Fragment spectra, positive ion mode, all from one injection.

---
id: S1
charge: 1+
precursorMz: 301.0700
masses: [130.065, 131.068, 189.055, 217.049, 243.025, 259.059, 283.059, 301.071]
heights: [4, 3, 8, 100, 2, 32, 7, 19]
ann: [null, null, "C11H9O3+", "C12H9O4+", null, "C14H11O5+", "C16H11O5+", "C16H13O6+ (precursor)"]
Ion formula C16H13O6+; adduct and structure open. Estimated probability 1.00. It comes off at 29.3 min.

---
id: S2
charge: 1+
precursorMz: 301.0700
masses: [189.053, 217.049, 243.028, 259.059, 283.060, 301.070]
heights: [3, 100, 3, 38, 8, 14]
ann: [null, "C12H9O4+", null, "C14H11O5+", "C16H11O5+", "C16H13O6+ (precursor)"]
Ion formula C16H13O6+; adduct and structure open. Estimated probability 1.00. It comes off at 29.2 min.

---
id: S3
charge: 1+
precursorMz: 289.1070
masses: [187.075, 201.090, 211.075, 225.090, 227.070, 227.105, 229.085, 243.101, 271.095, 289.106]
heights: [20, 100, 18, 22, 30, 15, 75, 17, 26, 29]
ann: ["C12H11O2+", "C13H13O2+", "C14H11O2+", "C15H13O2+", "C14H11O3+", "C15H15O2+", "C14H13O3+", "C15H15O3+", "C16H15O4+", "C16H17O5+ (precursor)"]
Ion formula C16H17O5+; adduct and structure open. Estimated probability 1.00. It comes off at 29.4 min.

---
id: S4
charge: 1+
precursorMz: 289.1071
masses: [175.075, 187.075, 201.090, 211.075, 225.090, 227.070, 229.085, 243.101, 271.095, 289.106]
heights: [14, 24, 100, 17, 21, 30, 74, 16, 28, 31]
ann: ["C11H11O2+", "C12H11O2+", "C13H13O2+", "C14H11O2+", "C15H13O2+", "C14H11O3+", "C14H13O3+", "C15H15O3+", "C16H15O4+", "C16H17O5+ (precursor)"]
Ion formula C16H17O5+; adduct and structure open. Estimated probability 1.00. It comes off at 29.3 min.

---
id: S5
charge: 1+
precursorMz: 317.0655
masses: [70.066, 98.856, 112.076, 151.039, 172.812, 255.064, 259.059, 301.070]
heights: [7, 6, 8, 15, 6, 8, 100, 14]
ann: [null, null, null, "C8H7O3+", null, "C15H11O4+", "C14H11O5+", null]
Ion formula C16H13O7+; adduct and structure open. Estimated probability 0.97. It comes off at 29.4 min.

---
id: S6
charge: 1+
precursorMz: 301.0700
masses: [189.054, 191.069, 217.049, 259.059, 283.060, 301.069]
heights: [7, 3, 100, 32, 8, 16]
ann: ["C11H9O3+", null, "C12H9O4+", "C14H11O5+", "C16H11O5+", "C16H13O6+ (precursor)"]
Ion formula C16H13O6+; adduct and structure open. Estimated probability 1.00. It comes off at 29.3 min.

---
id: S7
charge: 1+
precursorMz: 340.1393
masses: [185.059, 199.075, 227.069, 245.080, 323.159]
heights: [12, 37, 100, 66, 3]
ann: ["C12H9O2+", "C13H11O2+", "C14H11O3+", "C14H13O4+", null]
C16H22NO7+; most likely C16H18O7 as [M+NH4]+. No structure assigned. Estimated probability 0.99. It comes off at 29.3 min.

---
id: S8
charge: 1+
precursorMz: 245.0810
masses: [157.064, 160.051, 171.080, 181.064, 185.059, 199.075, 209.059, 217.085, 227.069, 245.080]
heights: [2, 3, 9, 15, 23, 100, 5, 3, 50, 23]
ann: [null, null, "C12H11O+", "C13H9O+", "C12H9O2+", "C13H11O2+", "C14H9O2+", null, "C14H11O3+", "C14H13O4+ (precursor)"]
Ion formula C14H13O4+; adduct and structure open. Estimated probability 1.00. It comes off at 29.2 min.

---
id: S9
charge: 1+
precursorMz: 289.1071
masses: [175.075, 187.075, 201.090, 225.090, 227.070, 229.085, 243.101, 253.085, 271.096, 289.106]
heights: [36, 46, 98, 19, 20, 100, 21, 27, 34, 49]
ann: ["C11H11O2+", "C12H11O2+", "C13H13O2+", "C15H13O2+", "C14H11O3+", "C14H13O3+", "C15H15O3+", "C16H13O3+", "C16H15O4+", "C16H17O5+ (precursor)"]
Ion formula C16H17O5+; adduct and structure open. Estimated probability 1.00. It comes off at 29.2 min.
Possible structures for C16H16O5 [M+H]+ (probability): 0.18 5-Deoxodihydrokalafungin, CC1OC(CC(=O)O)CC2=C1C(=O)c1c(O)cccc1C2 | 0.82 none of these

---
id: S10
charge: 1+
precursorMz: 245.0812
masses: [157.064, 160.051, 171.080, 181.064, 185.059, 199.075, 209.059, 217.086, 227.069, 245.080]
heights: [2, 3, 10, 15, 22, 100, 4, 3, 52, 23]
ann: [null, null, "C12H11O+", "C13H9O+", "C12H9O2+", "C13H11O2+", "C14H9O2+", null, "C14H11O3+", "C14H13O4+ (precursor)"]
Ion formula C14H13O4+; adduct and structure open. Estimated probability 1.00. It comes off at 29.2 min.

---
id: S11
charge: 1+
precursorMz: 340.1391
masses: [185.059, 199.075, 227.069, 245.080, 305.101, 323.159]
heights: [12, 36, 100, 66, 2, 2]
ann: ["C12H9O2+", "C13H11O2+", "C14H11O3+", "C14H13O4+", null, null]
C16H22NO7+; most likely C16H18O7 as [M+NH4]+. No structure assigned. Estimated probability 0.99. It comes off at 29.2 min.

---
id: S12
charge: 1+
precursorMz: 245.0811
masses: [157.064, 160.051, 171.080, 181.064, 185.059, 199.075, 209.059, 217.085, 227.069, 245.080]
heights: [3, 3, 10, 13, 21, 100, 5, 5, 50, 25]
ann: [null, null, "C12H11O+", "C13H9O+", "C12H9O2+", "C13H11O2+", "C14H9O2+", "C13H13O3+", "C14H11O3+", "C14H13O4+ (precursor)"]
Ion formula C14H13O4+; adduct and structure open. Estimated probability 1.00. It comes off at 29.3 min.

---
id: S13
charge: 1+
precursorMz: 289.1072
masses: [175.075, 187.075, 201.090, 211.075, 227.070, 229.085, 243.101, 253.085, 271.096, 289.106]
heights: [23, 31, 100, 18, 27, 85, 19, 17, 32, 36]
ann: ["C11H11O2+", "C12H11O2+", "C13H13O2+", "C14H11O2+", "C14H11O3+", "C14H13O3+", "C15H15O3+", "C16H13O3+", "C16H15O4+", "C16H17O5+ (precursor)"]
Ion formula C16H17O5+; adduct and structure open. Estimated probability 1.00. It comes off at 29.3 min.
Possible structures for C16H16O5 [M+H]+ (probability): 0.18 5-Deoxodihydrokalafungin, CC1OC(CC(=O)O)CC2=C1C(=O)c1c(O)cccc1C2 | 0.82 none of these

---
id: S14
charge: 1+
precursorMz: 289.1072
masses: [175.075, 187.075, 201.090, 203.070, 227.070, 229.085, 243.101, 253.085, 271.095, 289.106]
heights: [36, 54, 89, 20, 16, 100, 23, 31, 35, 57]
ann: ["C11H11O2+", "C12H11O2+", "C13H13O2+", "C12H11O3+", "C14H11O3+", "C14H13O3+", "C15H15O3+", "C16H13O3+", "C16H15O4+", "C16H17O5+ (precursor)"]
Ion formula C16H17O5+; adduct and structure open. Estimated probability 1.00. It comes off at 29.2 min.
Possible structures for C16H16O5 [M+H]+ (probability): 0.18 5-Deoxodihydrokalafungin, CC1OC(CC(=O)O)CC2=C1C(=O)c1c(O)cccc1C2 | 0.82 none of these

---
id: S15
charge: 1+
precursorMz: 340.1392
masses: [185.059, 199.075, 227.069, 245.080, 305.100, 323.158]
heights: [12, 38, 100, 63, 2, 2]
ann: ["C12H9O2+", "C13H11O2+", "C14H11O3+", "C14H13O4+", null, null]
C16H22NO7+; most likely C16H18O7 as [M+NH4]+. No structure assigned. Estimated probability 0.99. It comes off at 29.2 min.

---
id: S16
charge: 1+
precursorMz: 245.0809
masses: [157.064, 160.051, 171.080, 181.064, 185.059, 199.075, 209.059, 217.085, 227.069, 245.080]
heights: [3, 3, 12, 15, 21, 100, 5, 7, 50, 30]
ann: [null, null, "C12H11O+", "C13H9O+", "C12H9O2+", "C13H11O2+", "C14H9O2+", "C13H13O3+", "C14H11O3+", "C14H13O4+ (precursor)"]
Ion formula C14H13O4+; adduct and structure open. Estimated probability 1.00. It comes off at 29.4 min.

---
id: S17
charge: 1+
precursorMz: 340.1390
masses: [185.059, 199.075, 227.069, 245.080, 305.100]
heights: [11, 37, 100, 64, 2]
ann: ["C12H9O2+", "C13H11O2+", "C14H11O3+", "C14H13O4+", null]
C16H22NO7+; most likely C16H18O7 as [M+NH4]+. No structure assigned. Estimated probability 0.99. It comes off at 29.4 min.

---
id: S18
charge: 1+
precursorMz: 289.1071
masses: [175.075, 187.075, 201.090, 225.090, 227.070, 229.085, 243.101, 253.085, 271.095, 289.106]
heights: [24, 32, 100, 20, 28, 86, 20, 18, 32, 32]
ann: ["C11H11O2+", "C12H11O2+", "C13H13O2+", "C15H13O2+", "C14H11O3+", "C14H13O3+", "C15H15O3+", "C16H13O3+", "C16H15O4+", "C16H17O5+ (precursor)"]
Ion formula C16H17O5+; adduct and structure open. Estimated probability 1.00. It comes off at 29.3 min.
Possible structures for C16H16O5 [M+H]+ (probability): 0.18 5-Deoxodihydrokalafungin, CC1OC(CC(=O)O)CC2=C1C(=O)c1c(O)cccc1C2 | 0.82 none of these

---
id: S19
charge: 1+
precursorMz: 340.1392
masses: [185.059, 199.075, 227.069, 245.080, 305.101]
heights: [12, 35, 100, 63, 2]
ann: ["C12H9O2+", "C13H11O2+", "C14H11O3+", "C14H13O4+", null]
Ion formula C16H22NO7+; adduct and structure open. Estimated probability 0.99. It comes off at 29.3 min.

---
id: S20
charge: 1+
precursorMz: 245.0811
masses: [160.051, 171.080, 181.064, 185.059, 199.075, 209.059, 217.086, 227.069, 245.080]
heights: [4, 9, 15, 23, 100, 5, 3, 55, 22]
ann: [null, "C12H11O+", "C13H9O+", "C12H9O2+", "C13H11O2+", "C14H9O2+", null, "C14H11O3+", "C14H13O4+ (precursor)"]
Ion formula C14H13O4+; adduct and structure open. Estimated probability 1.00. It comes off at 29.2 min.

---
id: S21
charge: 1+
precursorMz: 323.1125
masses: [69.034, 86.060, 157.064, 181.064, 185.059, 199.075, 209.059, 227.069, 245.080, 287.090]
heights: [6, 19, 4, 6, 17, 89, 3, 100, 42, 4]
ann: ["C4H5O+", null, null, "C13H9O+", "C12H9O2+", "C13H11O2+", null, "C14H11O3+", "C14H13O4+", null]
C16H19O7+; most likely C16H18O7 as [M+H]+. No structure assigned. Estimated probability 0.87. It comes off at 29.4 min.
Possible structures for C16H18O7 [M+H]+ (probability): 0.12 CC(=O)OC(CC(=O)O)CC1CC(=O)c2c(O)cccc2C1O (in silico) | 0.88 none of these

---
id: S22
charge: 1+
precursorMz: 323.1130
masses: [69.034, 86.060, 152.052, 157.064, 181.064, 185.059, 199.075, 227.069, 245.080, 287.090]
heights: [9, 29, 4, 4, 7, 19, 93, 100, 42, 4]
ann: ["C4H5O+", null, null, null, "C13H9O+", "C12H9O2+", "C13H11O2+", "C14H11O3+", "C14H13O4+", "C16H15O5+"]
Tentative composition C16H19O7+. Estimated probability 0.90. It comes off at 29.2 min.

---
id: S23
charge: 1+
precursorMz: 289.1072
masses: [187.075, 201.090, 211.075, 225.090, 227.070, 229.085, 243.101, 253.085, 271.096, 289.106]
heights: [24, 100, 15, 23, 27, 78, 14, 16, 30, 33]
ann: ["C12H11O2+", "C13H13O2+", "C14H11O2+", "C15H13O2+", "C14H11O3+", "C14H13O3+", "C15H15O3+", "C16H13O3+", "C16H15O4+", "C16H17O5+ (precursor)"]
Ion formula C16H17O5+; adduct and structure open. Estimated probability 1.00. It comes off at 29.3 min.

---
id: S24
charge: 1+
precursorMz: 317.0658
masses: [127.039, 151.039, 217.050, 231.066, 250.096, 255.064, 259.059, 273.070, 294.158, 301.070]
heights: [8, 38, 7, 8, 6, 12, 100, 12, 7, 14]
ann: ["C6H7O3+", "C8H7O3+", "C12H9O4+", "C13H11O4+", null, "C15H11O4+", "C14H11O5+", null, null, null]
Ion formula C16H13O7+; adduct and structure open. Estimated probability 0.99. It comes off at 29.2 min.

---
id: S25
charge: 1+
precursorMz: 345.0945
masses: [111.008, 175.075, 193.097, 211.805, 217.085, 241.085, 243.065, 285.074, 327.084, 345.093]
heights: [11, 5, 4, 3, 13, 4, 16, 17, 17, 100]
ann: ["C5H3O3+", "C11H11O2+", null, null, "C13H13O3+", "C15H13O3+", "C14H11O4+", null, "C16H16NaO6+", "C16H18NaO7+ (precursor)"]
C16H18NaO7+; most likely C16H18O7 as [M+Na]+. No structure assigned. Another ion of the same compound would help confirm this. Estimated probability 0.91. It comes off at 29.2 min.

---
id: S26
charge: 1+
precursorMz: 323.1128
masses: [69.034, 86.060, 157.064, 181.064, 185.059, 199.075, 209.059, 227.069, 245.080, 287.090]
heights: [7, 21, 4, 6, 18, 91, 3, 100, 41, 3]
ann: ["C4H5O+", null, null, "C13H9O+", "C12H9O2+", "C13H11O2+", null, "C14H11O3+", "C14H13O4+", null]
C16H19O7+; most likely C16H18O7 as [M+H]+. No structure assigned. Estimated probability 0.87. It comes off at 29.3 min.
Possible structures for C16H18O7 [M+H]+ (probability): 0.12 CC(=O)OC(CC(=O)O)CC1CC(=O)c2c(O)cccc2C1O (in silico) | 0.88 none of these

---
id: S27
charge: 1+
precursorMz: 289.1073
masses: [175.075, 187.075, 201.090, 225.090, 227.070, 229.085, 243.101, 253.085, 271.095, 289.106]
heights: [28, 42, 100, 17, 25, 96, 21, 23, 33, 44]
ann: ["C11H11O2+", "C12H11O2+", "C13H13O2+", "C15H13O2+", "C14H11O3+", "C14H13O3+", "C15H15O3+", "C16H13O3+", "C16H15O4+", "C16H17O5+ (precursor)"]
Ion formula C16H17O5+; adduct and structure open. Estimated probability 1.00. It comes off at 29.3 min.
Possible structures for C16H16O5 [M+H]+ (probability): 0.18 5-Deoxodihydrokalafungin, CC1OC(CC(=O)O)CC2=C1C(=O)c1c(O)cccc1C2 | 0.82 none of these

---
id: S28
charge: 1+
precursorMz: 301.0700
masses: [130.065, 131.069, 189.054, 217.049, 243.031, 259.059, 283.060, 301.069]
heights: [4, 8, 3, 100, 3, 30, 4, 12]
ann: [null, null, null, "C12H9O4+", null, "C14H11O5+", null, "C16H13O6+ (precursor)"]
Ion formula C16H13O6+; adduct and structure open. Estimated probability 1.00. It comes off at 29.3 min.

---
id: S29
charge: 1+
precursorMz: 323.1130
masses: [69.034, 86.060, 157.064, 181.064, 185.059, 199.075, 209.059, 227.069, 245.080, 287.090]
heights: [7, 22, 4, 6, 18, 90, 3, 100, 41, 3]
ann: ["C4H5O+", null, null, "C13H9O+", "C12H9O2+", "C13H11O2+", null, "C14H11O3+", "C14H13O4+", null]
C16H19O7+; most likely C16H18O7 as [M+H]+. No structure assigned. Estimated probability 0.87. It comes off at 29.2 min.
Possible structures for C16H18O7 [M+H]+ (probability): 0.12 CC(=O)OC(CC(=O)O)CC1CC(=O)c2c(O)cccc2C1O (in silico) | 0.88 none of these

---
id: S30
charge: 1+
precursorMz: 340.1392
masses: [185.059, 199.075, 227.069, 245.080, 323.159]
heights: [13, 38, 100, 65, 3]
ann: ["C12H9O2+", "C13H11O2+", "C14H11O3+", "C14H13O4+", null]
Ion formula C16H22NO7+; adduct and structure open. Estimated probability 0.99. It comes off at 29.3 min.

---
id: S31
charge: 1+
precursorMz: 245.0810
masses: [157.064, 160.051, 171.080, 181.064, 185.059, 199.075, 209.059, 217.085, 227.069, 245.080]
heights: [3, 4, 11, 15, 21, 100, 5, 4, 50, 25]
ann: [null, null, "C12H11O+", "C13H9O+", "C12H9O2+", "C13H11O2+", "C14H9O2+", "C13H13O3+", "C14H11O3+", "C14H13O4+ (precursor)"]
Ion formula C14H13O4+; adduct and structure open. Estimated probability 1.00. It comes off at 29.3 min.

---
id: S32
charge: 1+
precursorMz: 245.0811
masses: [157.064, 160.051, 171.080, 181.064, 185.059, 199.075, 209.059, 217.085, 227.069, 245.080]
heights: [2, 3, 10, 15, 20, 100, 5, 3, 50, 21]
ann: [null, null, "C12H11O+", "C13H9O+", "C12H9O2+", "C13H11O2+", "C14H9O2+", null, "C14H11O3+", "C14H13O4+ (precursor)"]
Ion formula C14H13O4+; adduct and structure open. Estimated probability 1.00. It comes off at 29.3 min.

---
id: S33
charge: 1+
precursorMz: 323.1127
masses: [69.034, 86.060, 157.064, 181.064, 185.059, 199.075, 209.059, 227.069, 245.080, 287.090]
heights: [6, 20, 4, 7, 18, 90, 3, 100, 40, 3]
ann: ["C4H5O+", null, null, "C13H9O+", "C12H9O2+", "C13H11O2+", null, "C14H11O3+", "C14H13O4+", null]
C16H19O7+; most likely C16H18O7 as [M+H]+. No structure assigned. Estimated probability 0.87. It comes off at 29.3 min.
Possible structures for C16H18O7 [M+H]+ (probability): 0.12 CC(=O)OC(CC(=O)O)CC1CC(=O)c2c(O)cccc2C1O (in silico) | 0.88 none of these

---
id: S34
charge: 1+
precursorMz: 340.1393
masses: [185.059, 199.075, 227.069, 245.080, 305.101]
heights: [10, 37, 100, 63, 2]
ann: ["C12H9O2+", "C13H11O2+", "C14H11O3+", "C14H13O4+", null]
C16H22NO7+; most likely C16H18O7 as [M+NH4]+. No structure assigned. Estimated probability 0.99. It comes off at 29.3 min.

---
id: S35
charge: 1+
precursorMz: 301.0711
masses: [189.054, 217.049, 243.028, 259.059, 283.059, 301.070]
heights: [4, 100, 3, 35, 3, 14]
ann: [null, "C12H9O4+", null, "C14H11O5+", null, "C16H13O6+ (precursor)"]
Ion formula C16H13O6+; adduct and structure open. Estimated probability 1.00. It comes off at 29.2 min.

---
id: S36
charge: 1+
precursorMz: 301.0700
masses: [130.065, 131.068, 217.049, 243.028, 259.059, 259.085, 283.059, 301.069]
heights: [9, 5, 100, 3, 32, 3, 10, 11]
ann: [null, null, "C12H9O4+", null, "C14H11O5+", null, "C16H11O5+", "C16H13O6+ (precursor)"]
Ion formula C16H13O6+; adduct and structure open. Estimated probability 1.00. It comes off at 29.3 min.

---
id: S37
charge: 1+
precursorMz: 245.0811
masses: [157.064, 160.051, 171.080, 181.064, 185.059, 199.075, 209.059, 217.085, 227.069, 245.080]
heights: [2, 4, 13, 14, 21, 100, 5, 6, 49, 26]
ann: [null, null, "C12H11O+", "C13H9O+", "C12H9O2+", "C13H11O2+", "C14H9O2+", "C13H13O3+", "C14H11O3+", "C14H13O4+ (precursor)"]
Ion formula C14H13O4+; adduct and structure open. Estimated probability 1.00. It comes off at 29.3 min.

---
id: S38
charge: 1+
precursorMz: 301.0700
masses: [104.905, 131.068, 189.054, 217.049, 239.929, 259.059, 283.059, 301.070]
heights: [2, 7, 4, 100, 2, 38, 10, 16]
ann: [null, null, null, "C12H9O4+", null, "C14H11O5+", "C16H11O5+", "C16H13O6+ (precursor)"]
Ion formula C16H13O6+; adduct and structure open. Estimated probability 1.00. It comes off at 29.3 min.

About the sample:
Species: Streptomyces coelicolor
Mass spectrometer: Diones UltiMate 3000
Preparation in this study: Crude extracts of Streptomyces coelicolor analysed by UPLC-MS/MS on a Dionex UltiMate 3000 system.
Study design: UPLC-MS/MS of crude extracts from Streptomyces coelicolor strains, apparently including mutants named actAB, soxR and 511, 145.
Study: Streptomyces data August 2019
Tags: Streptomyces
